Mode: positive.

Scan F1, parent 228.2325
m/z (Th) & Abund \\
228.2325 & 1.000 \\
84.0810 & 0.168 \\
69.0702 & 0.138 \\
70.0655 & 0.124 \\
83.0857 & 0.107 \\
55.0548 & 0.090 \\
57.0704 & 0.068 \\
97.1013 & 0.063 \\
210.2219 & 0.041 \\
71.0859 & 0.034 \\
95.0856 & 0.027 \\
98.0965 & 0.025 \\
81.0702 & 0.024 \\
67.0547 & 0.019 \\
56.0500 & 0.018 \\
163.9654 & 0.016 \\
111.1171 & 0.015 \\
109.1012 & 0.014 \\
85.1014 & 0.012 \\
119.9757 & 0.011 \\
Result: The ion is C14H30NO+. Estimated probability 1.00. Eluted at 5.4 min.
Annotated peaks: 55.0548 = C4H7+ | 56.0500 = C3H6N+ | 57.0704 = C4H9+ | 67.0547 = C5H7+ | 69.0702 = C5H9+ | 70.0655 = C4H8N+ | 71.0859 = C5H11+ | 81.0702 = C6H9+ | 83.0857 = C6H11+ | 84.0810 = C5H10N+ | 85.1014 = C6H13+ | 95.0856 = C7H11+ | 97.1013 = C7H13+ | 98.0965 = C6H12N+ | 109.1012 = C8H13+ | 111.1171 = C8H15+ | 210.2219 = C14H28N+ | 228.2325 = precursor

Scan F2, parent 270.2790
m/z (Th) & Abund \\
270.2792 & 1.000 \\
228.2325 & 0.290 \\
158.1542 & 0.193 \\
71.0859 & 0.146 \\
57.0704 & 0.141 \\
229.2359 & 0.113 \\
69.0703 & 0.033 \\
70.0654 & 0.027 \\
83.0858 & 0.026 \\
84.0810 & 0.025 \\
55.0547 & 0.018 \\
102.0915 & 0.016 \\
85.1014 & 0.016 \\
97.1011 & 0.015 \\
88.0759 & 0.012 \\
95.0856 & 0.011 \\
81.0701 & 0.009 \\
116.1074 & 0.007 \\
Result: Likely formula C17H35NO ([M+H]+, ion C17H36NO+). Estimated probability 0.98. Eluted at 5.4 min.
Annotated peaks: 55.0547 = C4H7+ | 57.0704 = C4H9+ | 69.0703 = C5H9+ | 70.0654 = C4H8N+ | 71.0859 = C5H11+ | 83.0858 = C6H11+ | 84.0810 = C5H10N+ | 85.1014 = C6H13+ | 97.1011 = C7H13+ | 102.0915 = C5H12NO+ | 158.1542 = C9H20NO+ | 228.2325 = C14H30NO+ | 270.2792 = precursor

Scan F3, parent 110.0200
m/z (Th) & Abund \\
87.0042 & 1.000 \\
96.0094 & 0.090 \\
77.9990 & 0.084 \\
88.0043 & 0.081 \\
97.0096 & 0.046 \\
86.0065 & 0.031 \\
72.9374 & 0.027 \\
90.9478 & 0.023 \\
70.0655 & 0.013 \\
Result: Unknown. Eluted at 5.4 min.

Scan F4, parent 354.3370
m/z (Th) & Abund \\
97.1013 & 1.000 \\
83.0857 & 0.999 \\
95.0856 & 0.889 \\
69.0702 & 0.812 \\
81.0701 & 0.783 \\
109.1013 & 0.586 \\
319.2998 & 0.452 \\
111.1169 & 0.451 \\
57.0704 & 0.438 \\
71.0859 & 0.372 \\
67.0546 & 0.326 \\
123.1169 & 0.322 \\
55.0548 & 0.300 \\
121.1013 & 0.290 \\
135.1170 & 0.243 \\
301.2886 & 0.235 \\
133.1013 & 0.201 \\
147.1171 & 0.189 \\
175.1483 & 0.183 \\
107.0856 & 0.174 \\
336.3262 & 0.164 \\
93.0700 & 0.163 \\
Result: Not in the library, but it fragments like FA 22:1 amide offset by +15.9949 = +O. Ion C22H44NO2+, neutral C22H43NO2. Suggests an extra oxygen (hydroxylated or oxidized form). The formula is firmer than the structure. Eluted at 5.4 min.
Annotated peaks: 55.0548 = C4H7+ | 57.0704 = C4H9+ | 67.0546 = C5H7+ | 69.0702 = C5H9+ | 71.0859 = C5H11+ | 81.0701 = C6H9+ | 83.0857 = C6H11+ | 93.0700 = C7H9+ | 95.0856 = C7H11+ | 97.1013 = C7H13+ | 107.0856 = C8H11+ | 109.1013 = C8H13+ | 111.1169 = C8H15+ | 121.1013 = C9H13+ | 123.1169 = C9H15+ | 135.1170 = C10H15+ | 319.2998 = C22H39O+

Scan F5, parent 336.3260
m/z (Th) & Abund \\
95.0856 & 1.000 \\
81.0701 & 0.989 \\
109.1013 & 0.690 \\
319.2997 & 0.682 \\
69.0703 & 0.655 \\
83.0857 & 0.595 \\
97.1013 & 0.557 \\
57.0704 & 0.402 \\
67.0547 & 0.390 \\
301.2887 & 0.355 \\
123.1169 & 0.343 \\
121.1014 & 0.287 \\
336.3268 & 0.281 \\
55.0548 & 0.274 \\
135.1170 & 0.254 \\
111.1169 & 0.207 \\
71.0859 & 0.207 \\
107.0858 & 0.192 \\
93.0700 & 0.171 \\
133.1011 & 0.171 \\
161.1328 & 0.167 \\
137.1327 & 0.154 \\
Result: The ion is C22H42NO+. Estimated probability 0.99. Eluted at 5.5 min.
Annotated peaks: 55.0548 = C4H7+ | 57.0704 = C4H9+ | 67.0547 = C5H7+ | 69.0703 = C5H9+ | 71.0859 = C5H11+ | 81.0701 = C6H9+ | 83.0857 = C6H11+ | 93.0700 = C7H9+ | 95.0856 = C7H11+ | 97.1013 = C7H13+ | 107.0858 = C8H11+ | 109.1013 = C8H13+ | 111.1169 = C8H15+ | 121.1014 = C9H13+ | 123.1169 = C9H15+ | 133.1011 = C10H13+ | 135.1170 = C10H15+ | 137.1327 = C10H17+ | 161.1328 = C12H17+ | 301.2887 = C22H37+ | 319.2997 = C22H39O+ | 336.3268 = precursor

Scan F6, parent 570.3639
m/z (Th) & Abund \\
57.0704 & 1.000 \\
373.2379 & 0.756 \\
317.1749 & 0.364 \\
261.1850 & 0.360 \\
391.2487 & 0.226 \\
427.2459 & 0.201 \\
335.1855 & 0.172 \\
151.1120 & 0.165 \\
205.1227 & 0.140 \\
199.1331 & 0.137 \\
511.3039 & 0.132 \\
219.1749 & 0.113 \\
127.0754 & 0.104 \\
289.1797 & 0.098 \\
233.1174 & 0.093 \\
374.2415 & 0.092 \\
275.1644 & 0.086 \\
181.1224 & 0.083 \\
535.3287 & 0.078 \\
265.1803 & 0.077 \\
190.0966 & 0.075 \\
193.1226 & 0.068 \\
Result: Unassigned. Eluted at 5.5 min.

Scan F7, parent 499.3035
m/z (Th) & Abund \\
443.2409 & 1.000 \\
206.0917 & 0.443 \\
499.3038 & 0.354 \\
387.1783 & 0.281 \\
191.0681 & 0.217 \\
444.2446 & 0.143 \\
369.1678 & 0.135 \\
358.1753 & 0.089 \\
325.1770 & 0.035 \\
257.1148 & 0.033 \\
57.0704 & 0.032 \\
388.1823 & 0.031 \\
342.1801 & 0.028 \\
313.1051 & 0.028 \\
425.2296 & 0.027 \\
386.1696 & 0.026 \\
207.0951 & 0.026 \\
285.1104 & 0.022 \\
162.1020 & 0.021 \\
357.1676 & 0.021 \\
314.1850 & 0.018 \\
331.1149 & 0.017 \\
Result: No confident match or formula. Eluted at 5.5 min.

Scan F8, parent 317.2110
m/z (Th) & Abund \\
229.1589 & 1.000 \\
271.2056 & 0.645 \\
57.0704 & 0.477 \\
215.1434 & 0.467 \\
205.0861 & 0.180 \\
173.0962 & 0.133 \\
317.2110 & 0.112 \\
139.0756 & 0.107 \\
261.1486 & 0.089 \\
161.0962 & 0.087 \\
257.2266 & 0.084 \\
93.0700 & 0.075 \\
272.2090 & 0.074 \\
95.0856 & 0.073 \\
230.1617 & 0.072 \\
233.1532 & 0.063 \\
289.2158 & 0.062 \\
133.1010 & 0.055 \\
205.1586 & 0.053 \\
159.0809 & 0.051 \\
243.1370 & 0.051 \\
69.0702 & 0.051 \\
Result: The ion is C20H29O3+. Estimated probability 1.00. Eluted at 5.5 min.
Annotated peaks: 57.0704 = C4H9+ | 69.0702 = C5H9+ | 93.0700 = C7H9+ | 95.0856 = C7H11+ | 133.1010 = C10H13+ | 139.0756 = C8H11O2+ | 159.0809 = C11H11O+ | 161.0962 = C11H13O+ | 173.0962 = C12H13O+ | 205.0861 = C12H13O3+ | 205.1586 = C14H21O+ | 215.1434 = C15H19O+ | 229.1589 = C16H21O+ | 233.1532 = C15H21O2+ | 243.1370 = C16H19O2+ | 261.1486 = C16H21O3+ | 271.2056 = C19H27O+ | 289.2158 = C19H29O2+ | 317.2110 = precursor

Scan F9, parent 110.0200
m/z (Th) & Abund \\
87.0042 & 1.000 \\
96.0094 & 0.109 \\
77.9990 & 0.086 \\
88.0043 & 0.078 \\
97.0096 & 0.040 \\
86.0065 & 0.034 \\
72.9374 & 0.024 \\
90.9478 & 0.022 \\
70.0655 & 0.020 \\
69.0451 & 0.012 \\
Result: Unassigned. Eluted at 5.6 min.

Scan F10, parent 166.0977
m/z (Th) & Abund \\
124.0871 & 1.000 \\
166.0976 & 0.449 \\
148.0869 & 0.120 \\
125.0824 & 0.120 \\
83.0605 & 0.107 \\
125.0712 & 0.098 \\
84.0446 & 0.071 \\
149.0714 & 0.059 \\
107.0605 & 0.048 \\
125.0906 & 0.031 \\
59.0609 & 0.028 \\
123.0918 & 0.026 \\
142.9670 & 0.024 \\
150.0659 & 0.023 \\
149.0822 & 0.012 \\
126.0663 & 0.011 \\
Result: Likely formula C8H11N3O ([M+H]+, ion C8H12N3O+). Estimated probability 0.89. Eluted at 5.7 min.
Chance of each structure for C8H11N3O [M+H]+: N-(2,5-dimethylpyrimidin-4-yl)acetamide, CC(=O)Nc1nc(C)ncc1C (in silico), p=0.09 | CC(=O)Nc1cnc(C)nc1C (in silico), p=0.04 | CC(=O)Nc1nc(C)cnc1C (in silico), p=0.04 | none of these, p=0.83
Annotated peaks: 83.0605 = C4H7N2+ | 84.0446 = C4H6NO+ | 107.0605 = C6H7N2+ | 124.0871 = C6H10N3+ | 125.0712 = C6H9N2O+ | 148.0869 = C8H10N3+ | 149.0714 = C8H9N2O+ | 166.0976 = precursor

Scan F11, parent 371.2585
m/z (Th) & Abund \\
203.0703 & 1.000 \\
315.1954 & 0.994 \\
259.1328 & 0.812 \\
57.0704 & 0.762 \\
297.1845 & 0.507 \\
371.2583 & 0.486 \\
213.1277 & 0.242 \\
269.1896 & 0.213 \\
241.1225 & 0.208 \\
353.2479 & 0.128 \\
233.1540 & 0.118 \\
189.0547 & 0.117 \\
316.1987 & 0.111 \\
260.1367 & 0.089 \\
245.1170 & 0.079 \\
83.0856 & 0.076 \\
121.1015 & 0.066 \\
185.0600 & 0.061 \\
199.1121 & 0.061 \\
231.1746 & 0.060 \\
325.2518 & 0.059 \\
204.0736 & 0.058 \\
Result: The ion is C24H35O3+. Estimated probability 0.99. Eluted at 5.7 min.
Annotated peaks: 57.0704 = C4H9+ | 83.0856 = C6H11+ | 121.1015 = C9H13+ | 185.0600 = C12H9O2+ | 189.0547 = C11H9O3+ | 199.1121 = C14H15O+ | 203.0703 = C12H11O3+ | 213.1277 = C15H17O+ | 231.1746 = C16H23O+ | 233.1540 = C15H21O2+ | 241.1225 = C16H17O2+ | 245.1170 = C15H17O3+ | 259.1328 = C16H19O3+ | 269.1896 = C19H25O+ | 297.1845 = C20H25O2+ | 315.1954 = C20H27O3+ | 325.2518 = C23H33O+ | 353.2479 = C24H33O2+ | 371.2583 = precursor

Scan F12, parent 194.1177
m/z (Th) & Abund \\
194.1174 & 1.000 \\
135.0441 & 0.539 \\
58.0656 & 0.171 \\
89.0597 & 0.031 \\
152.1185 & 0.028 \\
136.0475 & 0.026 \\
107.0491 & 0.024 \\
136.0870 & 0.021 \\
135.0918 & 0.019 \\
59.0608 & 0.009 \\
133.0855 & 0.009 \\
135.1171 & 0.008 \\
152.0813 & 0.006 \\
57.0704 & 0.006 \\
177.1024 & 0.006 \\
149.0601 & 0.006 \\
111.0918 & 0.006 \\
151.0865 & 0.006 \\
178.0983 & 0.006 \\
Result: The ion is C11H16NO2+. Estimated probability 1.00. Eluted at 5.7 min.
Chance of each structure for C11H16NO2 [M]+: (4-carboxyphenyl)methyl-trimethylazanium, C[N+](C)(C)Cc1ccc(C(=O)O)cc1, p=0.41 | none of these, p=0.59
Annotated peaks: 58.0656 = C3H8N+ | 107.0491 = C7H7O+ | 135.0441 = C8H7O2+ | 194.1174 = precursor

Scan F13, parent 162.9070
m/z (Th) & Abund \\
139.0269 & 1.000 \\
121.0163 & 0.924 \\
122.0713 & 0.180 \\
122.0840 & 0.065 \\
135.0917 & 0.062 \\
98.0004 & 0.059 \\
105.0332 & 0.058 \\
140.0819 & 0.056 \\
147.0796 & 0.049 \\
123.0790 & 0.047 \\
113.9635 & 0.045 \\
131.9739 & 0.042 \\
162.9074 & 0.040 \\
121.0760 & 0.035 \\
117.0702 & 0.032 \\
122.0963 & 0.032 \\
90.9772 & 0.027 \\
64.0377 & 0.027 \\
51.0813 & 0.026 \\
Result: Unknown. Eluted at 5.7 min.

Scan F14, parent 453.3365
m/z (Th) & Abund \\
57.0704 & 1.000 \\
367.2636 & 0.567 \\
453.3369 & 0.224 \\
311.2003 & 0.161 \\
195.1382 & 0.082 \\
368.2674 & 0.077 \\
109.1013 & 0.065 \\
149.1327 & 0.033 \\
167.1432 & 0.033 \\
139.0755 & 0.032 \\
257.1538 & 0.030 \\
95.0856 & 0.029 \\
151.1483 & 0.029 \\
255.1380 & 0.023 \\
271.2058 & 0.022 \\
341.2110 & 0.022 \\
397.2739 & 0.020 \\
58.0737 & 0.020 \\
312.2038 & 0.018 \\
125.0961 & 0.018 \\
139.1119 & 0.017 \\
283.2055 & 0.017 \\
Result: The ion is C30H45O3+. Estimated probability 1.00. Eluted at 5.7 min.
Annotated peaks: 57.0704 = C4H9+ | 109.1013 = C8H13+ | 195.1382 = C12H19O2+ | 311.2003 = C21H27O2+ | 367.2636 = C25H35O2+ | 453.3369 = precursor

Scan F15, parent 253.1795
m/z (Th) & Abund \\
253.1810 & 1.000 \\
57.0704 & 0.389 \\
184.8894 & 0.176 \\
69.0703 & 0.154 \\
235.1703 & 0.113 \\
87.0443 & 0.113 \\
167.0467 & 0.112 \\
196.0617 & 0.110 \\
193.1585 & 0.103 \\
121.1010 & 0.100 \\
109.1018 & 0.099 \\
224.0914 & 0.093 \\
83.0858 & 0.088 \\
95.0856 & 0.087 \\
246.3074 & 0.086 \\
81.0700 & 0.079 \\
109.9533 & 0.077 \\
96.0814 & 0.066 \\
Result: The ion is C15H25O3+. Estimated probability 0.98. Eluted at 5.7 min.
Annotated peaks: 57.0704 = C4H9+ | 69.0703 = C5H9+ | 81.0700 = C6H9+ | 83.0858 = C6H11+ | 87.0443 = C4H7O2+ | 95.0856 = C7H11+ | 109.1018 = C8H13+ | 121.1010 = C9H13+ | 193.1585 = C13H21O+ | 235.1703 = C15H23O2+ | 253.1810 = precursor

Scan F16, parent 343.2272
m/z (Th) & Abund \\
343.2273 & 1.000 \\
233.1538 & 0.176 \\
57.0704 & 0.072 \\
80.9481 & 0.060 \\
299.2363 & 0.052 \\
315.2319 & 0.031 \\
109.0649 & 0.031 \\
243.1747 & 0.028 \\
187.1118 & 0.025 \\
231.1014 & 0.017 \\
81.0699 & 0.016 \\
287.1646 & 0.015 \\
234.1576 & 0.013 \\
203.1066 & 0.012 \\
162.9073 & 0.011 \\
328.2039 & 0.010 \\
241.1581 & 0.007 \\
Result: The ion is C22H31O3+. Estimated probability 1.00. Eluted at 5.7 min.
Annotated peaks: 57.0704 = C4H9+ | 81.0699 = C6H9+ | 109.0649 = C7H9O+ | 187.1118 = C13H15O+ | 203.1066 = C13H15O2+ | 231.1014 = C14H15O3+ | 233.1538 = C15H21O2+ | 243.1747 = C17H23O+ | 287.1646 = C18H23O3+ | 299.2363 = C21H31O+ | 315.2319 = C21H31O2+ | 343.2273 = precursor

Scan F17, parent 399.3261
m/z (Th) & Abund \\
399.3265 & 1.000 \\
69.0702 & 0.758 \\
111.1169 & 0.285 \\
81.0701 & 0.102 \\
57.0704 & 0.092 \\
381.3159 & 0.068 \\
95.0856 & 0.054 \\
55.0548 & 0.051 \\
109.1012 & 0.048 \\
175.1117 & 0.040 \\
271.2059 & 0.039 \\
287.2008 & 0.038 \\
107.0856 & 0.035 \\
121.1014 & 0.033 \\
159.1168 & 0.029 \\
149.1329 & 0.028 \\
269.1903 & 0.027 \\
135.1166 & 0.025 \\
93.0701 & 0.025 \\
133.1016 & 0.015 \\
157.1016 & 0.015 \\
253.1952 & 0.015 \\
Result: Likely formula C27H42O2 ([M+H]+, ion C27H43O2+). Class: Steroids and steroid derivatives. Estimated probability 0.92. Eluted at 5.8 min.
Annotated peaks: 55.0548 = C4H7+ | 57.0704 = C4H9+ | 69.0702 = C5H9+ | 81.0701 = C6H9+ | 95.0856 = C7H11+ | 107.0856 = C8H11+ | 109.1012 = C8H13+ | 111.1169 = C8H15+ | 121.1014 = C9H13+ | 175.1117 = C12H15O+ | 271.2059 = C19H27O+ | 287.2008 = C19H27O2+ | 381.3159 = C27H41O+ | 399.3265 = precursor

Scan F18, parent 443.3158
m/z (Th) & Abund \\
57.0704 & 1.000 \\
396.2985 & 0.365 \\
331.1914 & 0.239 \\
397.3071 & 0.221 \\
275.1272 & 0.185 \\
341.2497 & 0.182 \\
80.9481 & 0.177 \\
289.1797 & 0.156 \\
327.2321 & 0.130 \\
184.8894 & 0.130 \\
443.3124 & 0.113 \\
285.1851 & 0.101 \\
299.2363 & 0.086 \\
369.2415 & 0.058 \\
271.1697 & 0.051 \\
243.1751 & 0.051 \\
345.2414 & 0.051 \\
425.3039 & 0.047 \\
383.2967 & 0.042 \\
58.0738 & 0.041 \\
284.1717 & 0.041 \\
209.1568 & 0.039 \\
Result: Likely formula C28H42O4 ([M+H]+, ion C28H43O4+). Estimated probability 0.92. Eluted at 5.8 min.
Annotated peaks: 57.0704 = C4H9+ | 243.1751 = C17H23O+ | 271.1697 = C18H23O2+ | 275.1272 = C16H19O4+ | 285.1851 = C19H25O2+ | 289.1797 = C18H25O3+ | 299.2363 = C21H31O+ | 327.2321 = C22H31O2+ | 331.1914 = C20H27O4+ | 341.2497 = C23H33O2+ | 345.2414 = C22H33O3+ | 369.2415 = C24H33O3+ | 383.2967 = C26H39O2+ | 425.3039 = C28H41O3+ | 443.3124 = precursor

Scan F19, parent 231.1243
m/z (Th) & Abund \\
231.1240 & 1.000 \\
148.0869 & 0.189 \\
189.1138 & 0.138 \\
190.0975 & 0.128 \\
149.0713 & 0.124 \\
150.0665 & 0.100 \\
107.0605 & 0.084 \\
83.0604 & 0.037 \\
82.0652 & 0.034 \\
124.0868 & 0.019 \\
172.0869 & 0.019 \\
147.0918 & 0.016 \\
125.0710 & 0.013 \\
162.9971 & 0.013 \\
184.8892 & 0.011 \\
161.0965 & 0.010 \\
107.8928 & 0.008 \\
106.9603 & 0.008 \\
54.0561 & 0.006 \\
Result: The ion is C12H15N4O+. Estimated probability 1.00. Eluted at 5.8 min.
Annotated peaks: 82.0652 = C5H8N+ | 83.0604 = C4H7N2+ | 107.0605 = C6H7N2+ | 124.0868 = C6H10N3+ | 125.0710 = C6H9N2O+ | 147.0918 = C9H11N2+ | 148.0869 = C8H10N3+ | 149.0713 = C8H9N2O+ | 150.0665 = C7H8N3O+ | 172.0869 = C10H10N3+ | 189.1138 = C10H13N4+ | 190.0975 = C10H12N3O+ | 231.1240 = precursor

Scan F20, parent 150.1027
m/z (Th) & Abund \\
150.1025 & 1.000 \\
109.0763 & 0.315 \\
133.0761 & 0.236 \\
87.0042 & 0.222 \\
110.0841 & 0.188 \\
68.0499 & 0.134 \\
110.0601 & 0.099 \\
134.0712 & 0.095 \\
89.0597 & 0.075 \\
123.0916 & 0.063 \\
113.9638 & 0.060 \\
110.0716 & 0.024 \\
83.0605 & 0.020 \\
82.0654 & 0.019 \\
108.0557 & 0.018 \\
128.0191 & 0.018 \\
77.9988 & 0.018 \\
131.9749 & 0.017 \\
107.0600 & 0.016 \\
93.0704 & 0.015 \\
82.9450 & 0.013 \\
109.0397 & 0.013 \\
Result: The ion is C8H12N3+. Estimated probability 0.98. Eluted at 5.8 min.
Annotated peaks: 68.0499 = C4H6N+ | 82.0654 = C5H8N+ | 83.0605 = C4H7N2+ | 93.0704 = C7H9+ | 107.0600 = C6H7N2+ | 108.0557 = C5H6N3+ | 109.0763 = C6H9N2+ | 110.0716 = C5H8N3+ | 123.0916 = C7H11N2+ | 133.0761 = C8H9N2+ | 134.0712 = C7H8N3+ | 150.1025 = precursor

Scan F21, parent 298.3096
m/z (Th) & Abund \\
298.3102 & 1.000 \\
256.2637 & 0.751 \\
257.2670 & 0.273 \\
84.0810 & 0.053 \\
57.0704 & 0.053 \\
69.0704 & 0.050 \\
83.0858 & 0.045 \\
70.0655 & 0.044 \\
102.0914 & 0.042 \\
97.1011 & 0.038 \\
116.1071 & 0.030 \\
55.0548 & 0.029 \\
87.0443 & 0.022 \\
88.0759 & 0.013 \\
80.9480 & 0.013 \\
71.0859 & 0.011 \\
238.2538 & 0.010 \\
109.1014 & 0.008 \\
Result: Likely formula C19H39NO ([M+H]+, ion C19H40NO+). Class: Fatty Acyls. Estimated probability 0.94. Eluted at 5.8 min.
Annotated peaks: 57.0704 = C4H9+ | 69.0704 = C5H9+ | 70.0655 = C4H8N+ | 83.0858 = C6H11+ | 84.0810 = C5H10N+ | 97.1011 = C7H13+ | 102.0914 = C5H12NO+ | 116.1071 = C6H14NO+ | 256.2637 = C16H34NO+ | 298.3102 = precursor

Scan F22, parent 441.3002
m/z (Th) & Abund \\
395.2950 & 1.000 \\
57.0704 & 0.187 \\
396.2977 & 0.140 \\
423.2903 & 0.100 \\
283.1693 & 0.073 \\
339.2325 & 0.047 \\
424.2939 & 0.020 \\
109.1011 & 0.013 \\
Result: The ion is C28H41O4+. Class: Benzene and substituted derivatives. Estimated probability 0.99. Eluted at 5.9 min.
Annotated peaks: 57.0704 = C4H9+ | 283.1693 = C19H23O2+ | 339.2325 = C23H31O2+ | 395.2950 = C27H39O2+ | 423.2903 = C28H39O3+

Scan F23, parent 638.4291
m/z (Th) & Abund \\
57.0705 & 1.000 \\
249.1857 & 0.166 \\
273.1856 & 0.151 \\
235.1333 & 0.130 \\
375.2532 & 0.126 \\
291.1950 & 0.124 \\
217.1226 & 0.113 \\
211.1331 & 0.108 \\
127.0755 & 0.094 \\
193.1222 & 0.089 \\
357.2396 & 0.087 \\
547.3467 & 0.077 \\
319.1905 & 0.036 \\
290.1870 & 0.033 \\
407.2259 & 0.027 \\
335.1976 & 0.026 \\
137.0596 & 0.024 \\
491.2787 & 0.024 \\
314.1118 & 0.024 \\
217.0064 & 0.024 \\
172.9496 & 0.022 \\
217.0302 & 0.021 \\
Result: No annotation. Eluted at 5.9 min.

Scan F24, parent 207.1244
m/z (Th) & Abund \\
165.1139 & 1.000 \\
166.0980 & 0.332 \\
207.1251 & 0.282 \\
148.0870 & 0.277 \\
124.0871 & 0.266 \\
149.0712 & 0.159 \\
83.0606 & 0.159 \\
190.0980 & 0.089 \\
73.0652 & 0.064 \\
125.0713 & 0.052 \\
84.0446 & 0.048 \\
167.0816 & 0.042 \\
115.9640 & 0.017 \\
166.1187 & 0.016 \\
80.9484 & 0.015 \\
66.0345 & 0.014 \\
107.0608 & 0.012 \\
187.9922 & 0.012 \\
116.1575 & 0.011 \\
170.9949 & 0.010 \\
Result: The ion is C10H15N4O+. Estimated probability 1.00. Eluted at 6.0 min.
Annotated peaks: 73.0652 = C4H9O+ | 83.0606 = C4H7N2+ | 84.0446 = C4H6NO+ | 124.0871 = C6H10N3+ | 125.0713 = C6H9N2O+ | 148.0870 = C8H10N3+ | 149.0712 = C8H9N2O+ | 165.1139 = C8H13N4+ | 166.0980 = C8H12N3O+ | 190.0980 = C10H12N3O+ | 207.1251 = precursor

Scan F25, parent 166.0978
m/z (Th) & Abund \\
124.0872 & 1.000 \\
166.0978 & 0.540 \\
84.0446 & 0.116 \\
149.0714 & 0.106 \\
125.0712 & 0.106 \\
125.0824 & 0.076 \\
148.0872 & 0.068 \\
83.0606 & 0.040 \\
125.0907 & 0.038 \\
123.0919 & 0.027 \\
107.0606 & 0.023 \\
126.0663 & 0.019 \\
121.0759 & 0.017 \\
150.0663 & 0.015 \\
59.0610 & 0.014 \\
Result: The ion is C8H12N3O+. Estimated probability 0.99. Eluted at 6.0 min.
Annotated peaks: 83.0606 = C4H7N2+ | 84.0446 = C4H6NO+ | 124.0872 = C6H10N3+ | 125.0712 = C6H9N2O+ | 148.0872 = C8H10N3+ | 149.0714 = C8H9N2O+ | 166.0978 = precursor

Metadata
Source given for the study: environmental samples
MS platform: Q Exactive
Preparation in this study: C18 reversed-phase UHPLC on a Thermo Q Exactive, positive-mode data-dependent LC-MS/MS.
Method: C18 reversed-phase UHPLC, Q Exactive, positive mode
Data set: EMP 500 Metabolomics
MassIVE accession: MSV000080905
